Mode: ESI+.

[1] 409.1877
Major: 205.0976 [C11H13N2O2+] 188.0720 [C11H10NO2+]. Minor: 407.1734 371.1881 314.9503 241.0903 215.1469 206.1313 206.0978 [C15H12N+] 189.0720 [C15H9+] 183.0864 159.0887 [C5H11N4O2+] 147.0643 146.0598 [C9H8NO+] 143.0729 132.0813 [C9H10N+] 130.0851 118.0658 [C8H8N+] 111.1207.
Composition C22H25N4O4+; not identified further. Retention 1.0 min.

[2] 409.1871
Major: 205.0971 [C11H13N2O2+] 188.0700 146.0599 [C9H8NO+]. Minor: 391.1291 359.2399 344.0031 338.2030 227.0843 213.1212 206.1037 205.1460 189.0750 170.0722 [C10H8N3+] 144.0805 [C10H10N+] 144.0431 129.0991 118.0701 84.0824.
Composition C22H25N4O4+; not identified further. Class: Indoles and derivatives. Retention 1.0 min.

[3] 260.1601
Major: 243.1606 243.1353 [C11H19N2O4+ (loss of NH3)] 242.1498 [C11H20N3O3+ (loss of H2O)] 132.1013 [C6H14NO2+]. Minor: 260.1613 [precursor] 258.0878 252.1003 244.1375 243.1047 228.9284 204.1434 198.9933 197.1280 [C10H17N2O2+ (loss of CH5NO2)] 196.1450 [C10H18N3O+ (loss of CH2O2 + H2O)] 165.1153 142.0873 [C7H12NO2+] 138.0515 116.0717 [C5H10NO2+] 86.0965 [C5H12N+] 84.0437 [C4H6NO+] 83.0610 [C4H7N2+] 77.0384 [C6H5+].
Likely formula C11H21N3O4 ([M+H]+, ion C11H22N3O4+). Class: Carboxylic acids and derivatives. Retention 0.6 min.
Ranked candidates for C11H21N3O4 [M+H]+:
Gln-Leu, CC(C)CC(NC(=O)C(N)CCC(N)=O)C(=O)O: 0.06
Gln-Ile, CCC(C)C(NC(=O)C(N)CCC(N)=O)C(=O)O: 0.05
not listed: 0.89

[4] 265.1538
Major: 120.0819 [C8H10N+]. Minor: 258.0437 254.0001 243.1440 229.1133 226.1198 215.1354 215.0275 208.0660 202.0319 199.0590 192.0138 190.0201 156.8532 137.0521 136.9937 121.0852 121.0288 [C7H5O2+] 103.0537 [C8H7+] 85.0260.
Likely formula C14H20N2O3 ([M+H]+, ion C14H21N2O3+). Retention 1.6 min.
Ranked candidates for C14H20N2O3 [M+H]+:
Phenylalanylvaline, CC(C)C(NC(=O)C(N)Cc1ccccc1)C(=O)O: 0.31
not listed: 0.69

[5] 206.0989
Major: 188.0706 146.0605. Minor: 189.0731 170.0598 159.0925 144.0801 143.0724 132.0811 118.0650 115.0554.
No annotation. Retention 0.9 min.

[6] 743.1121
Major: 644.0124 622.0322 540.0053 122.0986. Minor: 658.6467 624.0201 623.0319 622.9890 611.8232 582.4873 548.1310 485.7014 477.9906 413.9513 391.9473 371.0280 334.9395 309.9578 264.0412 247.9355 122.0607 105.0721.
No confident match or formula. Retention 0.7 min.

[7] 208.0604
Major: 190.0494 [C10H8NO3+ (loss of H2O)] 162.0546 [C9H8NO2+ (loss of CH2O2)]. Minor: 208.0603 [precursor] 163.0586 144.0447.
Likely formula C10H9NO4 ([M+H]+, ion C10H10NO4+). Retention 1.5 min.
Ranked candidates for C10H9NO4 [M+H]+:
2-(6-hydroxy-2-oxo-1,3-dihydroindol-3-yl)acetic acid, O=C(O)CC1C(=O)Nc2cc(O)ccc21: 0.08
2-(7-hydroxy-2-oxo-1,3-dihydroindol-3-yl)acetic acid, O=C(O)CC1C(=O)Nc2c(O)cccc21: 0.07
2-(5-hydroxy-2-oxo-1,3-dihydroindol-3-yl)acetic acid, O=C(O)CC1C(=O)Nc2ccc(O)cc21 (in silico): 0.05
not listed: 0.80

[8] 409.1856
Major: 205.0975 [C11H13N2O2+] 188.0705 [C11H10NO2+] 146.0582. Minor: 407.2920 341.2419 329.0236 308.1237 302.9919 262.1196 245.0113 206.0970 [C15H12N+] 190.0819 190.0639 189.0715 188.8140 170.0626 147.0658 144.0849 136.0766 [C8H10NO+] 133.0852 132.0805 [C9H10N+] 118.0646 [C8H8N+].
Composition C22H25N4O4+; not identified further. Retention 1.0 min.

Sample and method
Organism: Homo sapiens
Mass spectrometer: impact
Sample metadata: material: feces; time: day 2; extract: ethanol-water (9:1); method: C18 reverse phase, ESI positive, Maxis Impact HD; clinical group: healthy
Study: Malawi Legume Study
Keywords: Stool, metabolomics
